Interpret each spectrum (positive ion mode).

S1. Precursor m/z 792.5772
339.289	100	C21H39O3+
775.542	37
184.075	28	C12H10NO+
649.514	19	C36H74O7P+
341.310	12
603.526	11
734.583	10
734.549	9
607.536	9
337.269	9
Interpretation: Composition C42H83NO10P+; not identified further. Likely class: Glycerophospholipids. (p = 1.00). It comes off at 5.7 min.

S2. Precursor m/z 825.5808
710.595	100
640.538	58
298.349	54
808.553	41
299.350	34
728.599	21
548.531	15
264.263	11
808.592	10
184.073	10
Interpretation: Unassigned. It comes off at 5.7 min.

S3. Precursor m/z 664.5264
664.524	100	C36H75NO7P+ precursor
549.489	33	C35H65O4+
184.073	17	C5H15NO4P+
298.348	10	C20H44N+
299.348	5
629.532	3
496.268	2
647.474	2
608.403	2
608.383	1
Interpretation: Level 3: PC O-28:0 | C36H74NO7P | [M+H]+. It comes off at 5.7 min.

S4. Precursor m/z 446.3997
446.400	100	C29H52NO2+ precursor
428.390	29	C29H50NO+
282.316	12	C19H40N+
324.324	11	C21H42NO+
280.304	1
296.330	1	C20H42N+
100.077	1
411.358	1
58.071	1
429.381	1
Interpretation: Composition C29H52NO2+; not identified further. (p = 0.99). It comes off at 5.8 min.

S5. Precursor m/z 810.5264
810.533	100	C44H77NO10P+ precursor
568.566	28
625.517	22
730.614	22
550.557	14	C36H72NO2+
208.000	5	C5H7NO6P+
603.532	3	C39H71O4+
184.073	2
712.607	1
284.295	1	C18H38NO+
Interpretation: Fragments are those of a phosphatidylserine. Mass fits PS 38:5, C44H76NO10P, as [M+H]+. It comes off at 5.8 min.

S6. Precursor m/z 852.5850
754.615	100	C44H84NO8+
772.628	28	C44H86NO9+
852.579	27	C44H86NO12S+ precursor
574.554	26	C38H72NO2+
592.563	23	C38H74NO3+
264.266	9
576.573	3
562.556	3
Interpretation: C44H86NO12S+; most likely C44H85NO12S as [M+H]+. No structure assigned. Likely class: Sphingolipids. (p = 0.96). It comes off at 6.1 min.

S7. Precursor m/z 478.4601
478.461	100	C31H60NO2+ precursor
461.436	69	C31H57O2+
88.113	41	C5H14N+
443.429	6
460.457	5
425.407	3
433.433	2
Interpretation: Precursor ion composition C31H60NO2+; no structure assigned. It comes off at 6.1 min.

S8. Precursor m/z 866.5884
808.585	100	C46H83NO8P+
681.583	88
866.599	81	C48H85NO10P+ precursor
184.073	10
606.551	4
Interpretation: Lipid: PS 42:5 (C48H84NO10P, [M+H]+). It comes off at 6.3 min.

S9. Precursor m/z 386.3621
310.346	100	C21H44N+
386.365	58	C23H48NO3+ precursor
369.392	51
58.068	7
Interpretation: Composition C23H48NO3+; not identified further. (p = 0.98). It comes off at 6.4 min.

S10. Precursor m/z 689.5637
689.562	100	C38H78N2O6P+ precursor
548.543	99	C36H70NO2+
530.533	39	C36H68NO+
671.540	14
264.267	7	C18H34N+
628.499	7
308.299	7
184.075	4
Interpretation: C38H78N2O6P+; most likely C38H77N2O6P as [M+H]+. No structure assigned. Likely class: Organic phosphoric acids and derivatives. (p = 0.98). It comes off at 6.6 min.

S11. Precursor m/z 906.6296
808.664	100	C48H90NO8+
826.681	29	C48H92NO9+
646.615	22	C42H80NO3+
628.599	19
906.641	18	C48H92NO12S+ precursor
264.266	7
888.609	4
630.623	3
Interpretation: C48H92NO12S+; most likely C48H91NO12S as [M+H]+. No structure assigned. Likely class: Sphingolipids. (p = 0.97). It comes off at 6.7 min.

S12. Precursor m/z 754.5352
613.518	100	C40H69O4+
754.537	99	C42H77NO8P+ precursor
327.286	8
Interpretation: Composition C42H77NO8P+; not identified further. Likely class: Glycerophospholipids. (p = 0.99). It comes off at 6.7 min.

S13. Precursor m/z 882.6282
640.626	100	C40H82NO4+
802.678	60	C46H92NO9+
622.614	44	C40H80NO3+
699.537	8	C40H75O9+
605.542	7
767.652	4
767.671	3
604.603	3
Interpretation: Lipid SHexCer 40:0;O3 (C46H91NO12S, [M+H]+); chains and positions are not fixed. (p = 0.95). It comes off at 6.8 min.

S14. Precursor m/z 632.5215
632.526	100	C39H70NO5+ precursor
615.495	56	C39H67O5+
337.277	43
597.483	37
335.260	31	C21H35O3+
597.511	5
261.228	4
339.301	4
243.208	3
135.121	2
Interpretation: Composition C39H70NO5+; not identified further. Likely class: Glycerolipids. (p = 1.00). It comes off at 6.9 min.

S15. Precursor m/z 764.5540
579.532	100	C37H71O4+
387.290	47	C25H39O3+
623.534	23
378.278	18
361.276	14	C23H37O3+
184.074	13	C5H15NO4P+
404.294	11
510.302	3
Interpretation: Composition C44H79NO7P+; not identified further. Likely class: Glycerophospholipids. (p = 1.00). It comes off at 7.1 min.

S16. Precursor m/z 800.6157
800.617	100	C45H87NO8P+ precursor
184.073	17	C5H15NO4P+
740.488	11
638.635	7
620.625	5
782.662	1
339.290	1	C21H39O3+
757.529	1
659.580	1
798.064	1
Interpretation: Composition C45H87NO8P+; not identified further. Likely class: Glycerophospholipids. (p = 0.97). It comes off at 7.1 min.

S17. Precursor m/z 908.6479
810.682	100	C48H92NO8+
828.694	27	C48H94NO9+
648.624	23
630.623	22	C42H80NO2+
908.657	12	C48H94NO12S+ precursor
264.270	7	C18H34N+
890.629	3
Interpretation: C48H94NO12S+; most likely C48H93NO12S as [M+H]+. No structure assigned. Likely class: Sphingolipids. (p = 0.98). It comes off at 7.2 min.

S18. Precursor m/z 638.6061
638.608	100	C40H80NO4+ precursor
283.265	12	C18H35O2+
311.295	12	C20H39O2+
620.604	1
636.570	1
Interpretation: Composition C40H80NO4+; not identified further. (p = 0.95). It comes off at 7.3 min.

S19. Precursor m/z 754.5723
754.576	100	C43H81NO7P+ precursor
613.554	21	C41H73O3+
363.289	18	C23H39O3+
365.305	11	C23H41O3+
391.320	10	C25H43O3+
392.293	9
390.276	6
339.288	4	C21H39O3+
364.260	4	C18H39NO4P+
416.292	3	C22H43NO4P+
Interpretation: C43H81NO7P+; most likely C43H80NO7P as [M+H]+. No structure assigned. Likely class: Glycerophospholipids. (p = 0.97). It comes off at 7.4 min.

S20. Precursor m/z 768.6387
768.629	100	C45H86NO8+ precursor
588.569	20	C39H74NO2+
627.537	12
606.579	7	C39H76NO3+
264.268	5	C18H34N+
590.588	3	C39H76NO2+
576.570	3	C38H74NO2+
250.252	2	C17H32N+
709.508	1
236.234	1
Interpretation: C45H86NO8+; most likely C45H85NO8 as [M+H]+. No structure assigned. (p = 0.93). It comes off at 7.5 min.

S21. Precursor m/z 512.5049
512.504	100	C32H66NO3+ precursor
283.263	12	C18H35O2+
256.263	11	C16H34NO+
495.496	2
274.273	1	C16H36NO2+
228.227	1
Interpretation: Composition C32H66NO3+; not identified further. Likely class: Fatty Acyls. (p = 0.99). It comes off at 7.5 min.
Ranked candidates for C32H65NO3 [M+H]+: 2-[dodecyl(2-hydroxyethyl)amino]ethyl hexadecanoate, CCCCCCCCCCCCCCCC(=O)OCCN(CCO)CCCCCCCCCCCC: 11%; none of these: 89%

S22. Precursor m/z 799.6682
799.663	100	C46H92N2O6P+ precursor
184.073	38	C5H15NO4P+
658.583	15
781.645	5
Interpretation: SM 41:2;O2, C46H91N2O6P, [M+H]+; sphingomyelin by its class-specific fragments. It comes off at 7.6 min.

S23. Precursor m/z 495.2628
495.268	100	C30H40O4P+ precursor
439.203	32	C26H32O4P+
383.141	20	C22H24O4P+
327.077	18	C18H16O4P+
Interpretation: Composition C30H40O4P+; not identified further. Likely class: Organic phosphoric acids and derivatives. Possibly formed in the source. (p = 1.00). It comes off at 7.6 min.

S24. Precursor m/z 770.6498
752.640	100	C45H86NO7+
770.641	76
590.590	40	C39H76NO2+
264.271	21	C18H34N+
572.578	13	C39H74NO+
608.595	7
250.253	3
Interpretation: Level 3: related to HexCer 35:1;O2, with +C4H8 (+56.0626 Da). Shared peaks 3, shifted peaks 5. So [M+H]+ of C45H87NO8. Treat the relationship as a lead only. It comes off at 7.6 min.

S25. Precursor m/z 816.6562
184.073	100	C5H15NO4P+
654.638	41	C41H84NO4+
636.627	29	C41H82NO3+
185.076	20
798.672	16
814.067	6
618.610	5
125.000	4	C2H6O4P+
Interpretation: C46H91NO8P+; most likely C46H90NO8P as [M+H]+. No structure assigned. Likely class: Glycerophospholipids. (p = 0.97). It comes off at 8.1 min.

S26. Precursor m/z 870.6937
870.700	100	C50H97NO8P+ precursor
184.073	15	C5H15NO4P+
794.686	14
632.634	6	C42H82NO2+
812.698	4
867.917	2
264.269	2	C18H34N+
614.624	2	C42H80NO+
59.063	1
650.645	1	C42H84NO3+
Interpretation: phosphatidylcholine; PC 42:2; C50H96NO8P; [M+H]+. It comes off at 8.3 min.

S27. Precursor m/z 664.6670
646.649	100	C43H84NO2+
608.394	55
552.331	42
496.269	36
264.269	23	C18H34N+
606.620	15	C40H80NO2+
495.269	15
341.305	12	C21H41O3+
440.205	10
551.332	7
Interpretation: C43H86NO3+; most likely C43H85NO3 as [M+H]+. No structure assigned. (p = 0.92). It comes off at 8.6 min.

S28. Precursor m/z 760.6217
184.073	100	C5H15NO4P+
369.336	88	C23H45O3+
392.291	42	C20H43NO4P+
619.602	29	C41H79O3+
397.364	9
492.345	6	C25H51NO6P+
307.302	4	C21H39O+
313.272	4
448.353	4
364.263	3
Interpretation: Composition C43H87NO7P+; not identified further. Likely class: Glycerophospholipids. (p = 1.00). It comes off at 8.6 min.

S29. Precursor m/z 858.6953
858.693	100	C49H97NO8P+ precursor
184.073	14	C5H15NO4P+
840.719	13
678.667	4
660.654	3
855.949	2
677.665	1	C48H85O+
661.612	1	C43H81O4+
659.653	1	C48H83+
125.001	1	C2H6O4P+
Interpretation: PC 41:1, C49H96NO8P, [M+H]+; phosphatidylcholine by its class-specific fragments. It comes off at 8.6 min.

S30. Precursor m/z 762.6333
621.613	100
184.073	81	C5H15NO4P+
577.517	17
309.295	9
185.077	8
308.294	8	C20H38NO+
340.292	7
339.288	7	C21H39O3+
745.562	7
370.337	6
Interpretation: Composition C43H89NO7P+; not identified further. Likely class: Glycerophospholipids. (p = 1.00). It comes off at 8.7 min.

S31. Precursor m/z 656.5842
656.581	100	C39H78NO6+ precursor
383.316	26	C23H43O4+
439.378	25	C27H51O4+
411.347	20	C25H47O4+
523.475	18
495.443	13	C31H59O4+
467.407	4	C29H55O4+
355.285	2	C21H39O4+
397.333	2	C24H45O4+
467.425	2
Interpretation: Composition C39H78NO6+; not identified further. Likely class: Glycerolipids. (p = 1.00). It comes off at 8.7 min.

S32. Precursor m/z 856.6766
856.686	100	C49H95NO8P+ precursor
715.660	87	C47H87O4+
838.708	14
676.659	4	C44H86NO3+
658.643	3
184.073	3
Interpretation: [M+H]+ of PE 44:2, C49H94NO8P (rule-based lipid annotation). It comes off at 8.8 min.

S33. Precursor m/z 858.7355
184.074	100	C5H15NO4P+
696.686	80	C44H90NO4+
678.673	47
717.664	33
689.647	9	C45H85O4+
716.665	4	C43H91NO4P+
Interpretation: Lipid: PC O-42:1 (C50H100NO7P, [M+H]+). It comes off at 8.8 min.

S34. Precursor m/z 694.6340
579.534	100	C37H71O4+
659.596	32	C43H79O4+
694.634	19	C43H84NO5+ precursor
395.352	9	C25H47O3+
339.290	9	C21H39O3+
393.336	4
Interpretation: C43H84NO5+; most likely C43H80O5 as [M+NH4]+. No structure assigned. Likely class: Glycerolipids. (p = 0.97). It comes off at 9.0 min.

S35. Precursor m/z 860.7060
860.707	100	C49H99NO8P+ precursor
675.626	20	C44H83O4+
184.073	11	C5H15NO4P+
412.449	4	C27H58NO+
413.455	4
843.707	1
Interpretation: PC 41:0, C49H98NO8P, [M+H]+; phosphatidylcholine by its class-specific fragments. Only the total of carbons and double bonds is known. It comes off at 9.1 min.

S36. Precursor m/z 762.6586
680.620	100	C42H82NO5+
491.404	93
465.392	73	C29H53O4+
184.072	70
575.503	54	C37H67O4+
463.379	45	C29H51O4+
547.470	37	C35H63O4+
601.515	35	C39H69O4+
489.393	31	C31H53O4+
519.443	25	C33H59O4+
Interpretation: Formula only (level 4): ion C47H88NO6+; adduct uncertain. It comes off at 9.3 min.

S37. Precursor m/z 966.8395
948.818	100	C58H110NO8+
548.539	20	C36H70NO2+
264.269	8	C18H34N+
530.521	6
566.543	3
Interpretation: C58H112NO9+; most likely C58H111NO9 as [M+H]+. No structure assigned. (p = 0.97). It comes off at 9.3 min.
Ranked candidates for C58H111NO9 [M+H]+: CCCCCCCCCCCCCC=CC(O)C(COC1OC(CO)C(O)C(O)C1OC(=O)CCCCCCCCCCCCCCC)NC(=O)CCCCCCCCCCCCCCCCC (in silico): 17%; CCCCCCCCCCCCCC=CC(O)C(COC1OC(COC(=O)CCCCCCCCCCCCCCC)C(O)C(O)C1O)NC(=O)CCCCCCCCCCCCCCCCC (in silico): 3%; none of these: 80%

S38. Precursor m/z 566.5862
566.587	100	C37H76NO2+ precursor
520.578	36	C36H74N+
548.574	14	C37H74NO+
282.315	6	C19H40N+
480.548	4	C33H70N+
370.367	3	C23H48NO2+
268.303	1
Interpretation: C37H76NO2+; most likely C37H75NO2 as [M+H]+. No structure assigned. (p = 0.96). It comes off at 9.5 min.

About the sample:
Organism: Mus musculus
Run details: strain: C57BL/6; treatment: control diet; time: 24 weeks of age; material: dorsal root ganglia
Title: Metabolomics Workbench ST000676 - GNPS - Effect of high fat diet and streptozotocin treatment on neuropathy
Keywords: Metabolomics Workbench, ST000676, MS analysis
